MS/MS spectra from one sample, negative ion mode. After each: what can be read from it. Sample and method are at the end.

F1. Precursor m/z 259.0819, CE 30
strong (>30%): 59.0139 [C2H3O2-] 87.0087 [C3H3O3-]
medium (5-30%): 90.9558 97.0654 [C6H9O-] 98.0998 111.0810 [C7H11O-] 113.0614 [C6H9O2-] 143.0720 [C7H11O3-] 149.9158 199.0988
Which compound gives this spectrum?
The ion is C11H15O7-. Estimated probability 0.99. RT = 7.7 min

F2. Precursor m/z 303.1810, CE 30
strong (>30%): 59.0138 [C2H3O2-]
medium (5-30%): 113.0596 259.9568
Annotation?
The ion is C15H27O6-. Estimated probability 0.97. RT = 7.6 min

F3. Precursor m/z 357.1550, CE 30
strong (>30%): 59.0138 [C2H3O2-] 79.0152 87.0086 [C3H3O3-] 97.0660 [C6H9O-]
What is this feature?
The ion is C17H25O8-. Estimated probability 0.97. RT = 7.7 min

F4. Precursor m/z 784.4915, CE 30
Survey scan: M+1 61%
strong (>30%): 301.2171 [C20H29O2-] 303.2328 [C20H31O2-]
medium (5-30%): 140.0122 [C2H7NO4P-] 196.0388 [C5H11NO5P-] 257.2269 [C19H29-] 500.2801 784.4964 [C45H71NO8P- (precursor)]
weak (<5%): 203.1805 301.1724 302.2230 303.2743 304.2362
Which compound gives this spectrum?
[M-H]- of PE 20:4_20:5, C45H72NO8P (rule-based lipid annotation). RT = 7.7 min

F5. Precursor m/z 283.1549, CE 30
strong (>30%): 57.0344 [C3H5O-] 83.0500 [C5H7O-] 99.0450 [C5H7O2-] 166.8539 178.8208 227.8408 283.1559 [C15H23O5- (precursor)]
What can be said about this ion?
The ion is C15H23O5-. Estimated probability 0.91. RT = 7.6 min

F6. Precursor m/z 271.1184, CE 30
strong (>30%): 59.0138 [C2H3O2-] 87.0086 [C3H3O3-] 271.1194 [C13H19O6- (precursor)]
medium (5-30%): 57.0346 [C3H5O-] 73.0293 [C3H5O2-] 97.0657 [C6H9O-] 99.0450 [C5H7O2-] 111.0448 [C6H7O2-] 113.0604 [C6H9O2-] 139.0760 [C8H11O2-] 155.0713 [C8H11O3-] 183.1024 [C10H15O3- loss of C3H4O3] 211.1340 213.1494 225.1865 227.1296 [C12H19O4- loss of CO2] 253.1123 253.1796
What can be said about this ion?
The ion is C13H19O6-. Estimated probability 0.97. RT = 7.7 min

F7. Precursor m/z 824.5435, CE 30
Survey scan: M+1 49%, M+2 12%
strong (>30%): 239.2006 [C15H27O2-] 265.2171 [C17H29O2-] 267.2338 [C17H31O2-] 277.2168 [C18H29O2-] 303.2325 [C20H31O2-] 750.5075 [C42H73NO8P- loss of C3H6O2]
medium (5-30%): 98.9191 168.0430 [C4H11NO4P-] 224.0721 [C14H10NO2-] 263.2027 275.2022 [C18H27O2-] 279.2332 [C18H31O2-] 395.0390
What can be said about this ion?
Lipid: PC 35:5 (C43H76NO8P, [M+CH3COO]-). RT = 7.7 min

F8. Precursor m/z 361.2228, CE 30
strong (>30%): 59.0137 [C2H3O2-] 113.0612 [C6H9O2-]
medium (5-30%): 73.0298 [C3H5O2-] 251.2068
What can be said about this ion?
The ion is C18H33O7-. Estimated probability 0.92. RT = 7.7 min

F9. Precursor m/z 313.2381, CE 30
strong (>30%): 59.0138 [C2H3O2-] 143.0715 [C7H11O3-] 313.2388 [C18H33O4- (precursor)]
medium (5-30%): 87.0090 [C3H3O3-] 272.1471
Identity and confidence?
The ion is C18H33O4-. Estimated probability 0.93. RT = 7.7 min

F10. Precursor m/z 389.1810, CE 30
strong (>30%): 59.0138 [C2H3O2-]
medium (5-30%): 87.0089 [C3H3O3-] 99.0451 [C5H7O2-] 330.6592
Which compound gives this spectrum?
The ion is C18H29O9-. Estimated probability 0.98. RT = 7.7 min

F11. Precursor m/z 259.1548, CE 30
strong (>30%): 59.0137 [C2H3O2-] 87.0086 [C3H3O3-]
medium (5-30%): 57.0348 [C3H5O-] 95.0491 99.0452 [C5H7O2-] 111.0815 [C7H11O-] 143.0708 [C7H11O3-] 182.2135 228.9516 259.1557 [C13H23O5- (precursor)]
Which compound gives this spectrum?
The ion is C13H23O5-. Estimated probability 1.00. RT = 7.7 min

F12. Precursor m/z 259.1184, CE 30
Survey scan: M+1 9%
strong (>30%): 59.0138 [C2H3O2-] 87.0086 [C3H3O3-] 259.1192 [C12H19O6- (precursor)]
medium (5-30%): 57.0346 [C3H5O-] 73.0293 [C3H5O2-] 87.0450 [C4H7O2-] 95.0500 [C6H7O-] 97.0657 [C6H9O-] 99.0450 [C5H7O2-] 111.0815 [C7H11O-] 113.0606 [C6H9O2-] 127.0398 [C6H7O3-] 127.0765 [C7H11O2-] 143.0713 [C7H11O3-] 153.0919 [C9H13O2-]
weak (<5%): 101.0240 [C4H5O3-] 201.0771 [C9H13O5- loss of C3H6O] 241.1087 [C12H17O5- loss of H2O]
What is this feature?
The ion is C12H19O6-. Estimated probability 1.00. RT = 7.7 min

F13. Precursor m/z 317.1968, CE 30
strong (>30%): 59.0137 [C2H3O2-] 99.0453 [C5H7O2-] 257.1402 [C13H21O5- loss of C3H8O]
medium (5-30%): 54.0677 55.9967 57.0347 [C3H5O-] 73.0295 [C3H5O2-] 87.0089 [C3H3O3-] 212.0575 229.0415 257.1070 317.2005 [C16H29O6- (precursor)]
Identity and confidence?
The ion is C16H29O6-. Estimated probability 0.98. RT = 7.7 min

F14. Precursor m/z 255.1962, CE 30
strong (>30%): 255.1970 [C15H27O3- (precursor)]
medium (5-30%): 87.0091 [C3H3O3-] 113.0238 [C5H5O3-]
weak (<5%): 61.9485 165.1146
What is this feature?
The ion is C15H27O3-. Estimated probability 0.95. RT = 7.7 min

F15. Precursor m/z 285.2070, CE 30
strong (>30%): 59.0139 [C2H3O2-] 87.0087 [C3H3O3-] 267.1963 [C16H27O3- loss of H2O] 285.2082 [C16H29O4- (precursor)]
medium (5-30%): 125.9941
Which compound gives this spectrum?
The ion is C16H29O4-. Estimated probability 1.00. RT = 7.7 min

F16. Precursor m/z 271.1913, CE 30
strong (>30%): 59.0139 [C2H3O2-] 87.0094 [C3H3O3-] 183.1021 [C10H15O3- loss of C5H12O] 227.1290 [C12H19O4- loss of C3H8] 271.1920 [C15H27O4- (precursor)]
What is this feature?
The ion is C15H27O4-. Estimated probability 0.99. RT = 7.6 min

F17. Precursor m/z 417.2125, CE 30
strong (>30%): 59.0139 [C2H3O2-]
medium (5-30%): 87.0090 [C3H3O3-] 97.0664 [C6H9O-] 113.0607 [C6H9O2-] 180.9390 230.9591 260.8804 370.3539
Identity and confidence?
The ion is C20H33O9-. Estimated probability 0.97. RT = 7.7 min

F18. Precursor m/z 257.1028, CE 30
strong (>30%): 87.0087 [C3H3O3-] 148.0809 153.0926 [C9H13O2-] 257.1033 [C12H17O6- (precursor)]
What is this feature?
The ion is C12H17O6-. Estimated probability 0.93. RT = 7.7 min

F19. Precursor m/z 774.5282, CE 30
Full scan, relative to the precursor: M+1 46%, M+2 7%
strong (>30%): 213.1865 [C13H25O2-] 279.2328 [C18H31O2-] 293.2131 [C18H29O3-] 700.4931 [C38H71NO8P- loss of C3H6O2]
medium (5-30%): 144.1134 164.7973 190.0555 225.1868 [C14H25O2-] 253.2183 267.2316 283.2671 371.6611 589.9607
Identity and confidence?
Head-group and chain ions give phosphatidylcholine: PC 13:0_18:2, C39H74NO8P, [M+CH3COO]-. RT = 7.7 min

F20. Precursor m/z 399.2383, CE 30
strong (>30%): 59.0139 [C2H3O2-] 88.9092 91.9756 214.9074
What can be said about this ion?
The ion is C21H35O7-. Estimated probability 0.92. RT = 7.7 min

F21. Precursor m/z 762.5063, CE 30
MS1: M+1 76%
strong (>30%): 267.2335 [C17H31O2-] 301.2173 [C20H29O2-]
medium (5-30%): 110.9851 [CH4O4P-] 203.1797 [C15H23-] 253.2186 254.2219 257.2269 [C19H29-] 258.2310 302.2214 467.4645
weak (<5%): 101.0415 289.8315 484.1995 500.0297
What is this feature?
Likely formula C43H74NO8P ([M-H]-, ion C43H73NO8P-). Estimated probability 0.93. RT = 7.7 min.
Possible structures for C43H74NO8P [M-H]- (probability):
CCC=CCC=CCC=CCC=CCC=CCCCC(=O)OC(COC(=O)CCCCCCCC=CCCCCCC)COP(=O)(O)OCCN(C)C (0.30)
CCC=CCC=CCC=CCC=CCC=CCCCC(=O)OCC(COP(=O)(O)OCCN(C)C)OC(=O)CCCCCCCC=CCCCCCC (0.18)
not listed (0.52)

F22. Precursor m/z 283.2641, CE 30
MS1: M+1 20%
strong (>30%): 283.2641 [C18H35O2- (precursor)]
weak (<5%): 57.0343 [C3H5O-] 74.0275 83.0502 [C5H7O-] 87.0084 97.0655 [C6H9O-] 99.0452 [C5H7O2-]
Annotation?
The ion is C18H35O2-. Possibly formed in the source. Estimated probability 0.99. RT = 7.7 min

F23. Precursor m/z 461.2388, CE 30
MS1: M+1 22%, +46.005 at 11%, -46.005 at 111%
strong (>30%): 59.0138 [C2H3O2-]
medium (5-30%): 97.0655 [C6H9O-] 99.0448 [C5H7O2-] 103.9428 113.0610 [C6H9O2-] 160.0860 221.0542 231.2099 356.8352
What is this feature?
The ion is C22H37O10-. Estimated probability 0.96. RT = 7.7 min

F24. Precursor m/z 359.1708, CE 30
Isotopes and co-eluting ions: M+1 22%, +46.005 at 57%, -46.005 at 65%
strong (>30%): 59.0137 [C2H3O2-]
medium (5-30%): 57.0345 [C3H5O-] 97.0661 [C6H9O-] 332.7930
Which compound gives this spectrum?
The ion is C17H27O8-. Estimated probability 0.92. RT = 7.7 min

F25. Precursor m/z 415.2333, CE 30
strong (>30%): 59.0138 [C2H3O2-]
medium (5-30%): 84.9279 87.0091 [C3H3O3-] 415.2364 [C21H35O8- (precursor)]
Identity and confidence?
The ion is C21H35O8-. Estimated probability 0.93. RT = 7.7 min

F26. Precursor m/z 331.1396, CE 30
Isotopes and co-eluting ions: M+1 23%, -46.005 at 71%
strong (>30%): 59.0138 [C2H3O2-]
medium (5-30%): 57.0343 [C3H5O-] 73.0293 [C3H5O2-] 87.0088 [C3H3O3-] 155.9740 271.1192 [C13H19O6- loss of C2H4O2]
Best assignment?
The ion is C15H23O8-. Estimated probability 0.99. RT = 7.7 min

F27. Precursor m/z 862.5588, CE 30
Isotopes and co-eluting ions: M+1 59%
strong (>30%): 277.2172 [C18H29O2-] 303.2329 [C20H31O2-]
medium (5-30%): 168.0422 [C4H11NO4P-] 275.2013 [C18H27O2-] 305.2486 [C20H33O2-] 788.5273
weak (<5%): 224.0703 304.2347 502.2958 789.5302
Identity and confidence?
[M+CH3COO]- of PC 18:3_20:4, C46H78NO8P (rule-based lipid annotation). RT = 7.7 min

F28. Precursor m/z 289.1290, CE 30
strong (>30%): 59.0138 [C2H3O2-]
medium (5-30%): 55.9400 60.0168 113.0605 [C6H9O2-] 234.9116 289.1314 [C13H21O7- (precursor)]
Identity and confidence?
The ion is C13H21O7-. Estimated probability 0.90. RT = 7.7 min

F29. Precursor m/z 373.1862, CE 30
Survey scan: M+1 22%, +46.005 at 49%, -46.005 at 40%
strong (>30%): 59.0138 [C2H3O2-]
medium (5-30%): 57.0346 [C3H5O-] 87.0091 [C3H3O3-] 109.8866 143.0727 181.1048 215.0972 231.0802
Identity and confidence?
The ion is C18H29O8-. Estimated probability 0.97. RT = 7.7 min

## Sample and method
Species: Caenorhabditis elegans
Instrument: Thermo Orbitrap ID-X Tribrid
Study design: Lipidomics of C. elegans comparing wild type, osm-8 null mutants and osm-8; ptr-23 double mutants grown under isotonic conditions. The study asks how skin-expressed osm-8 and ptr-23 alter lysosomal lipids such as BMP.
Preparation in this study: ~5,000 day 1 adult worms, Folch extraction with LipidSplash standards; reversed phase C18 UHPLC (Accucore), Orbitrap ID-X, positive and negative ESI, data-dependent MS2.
Material: whole worms (day 1 adults)
Medium: NGM plates with OP50, 51 mM NaCl
Time: day 1 adult
Method: negative mode lipidomics, C18
Genotype: wild type
Dataset: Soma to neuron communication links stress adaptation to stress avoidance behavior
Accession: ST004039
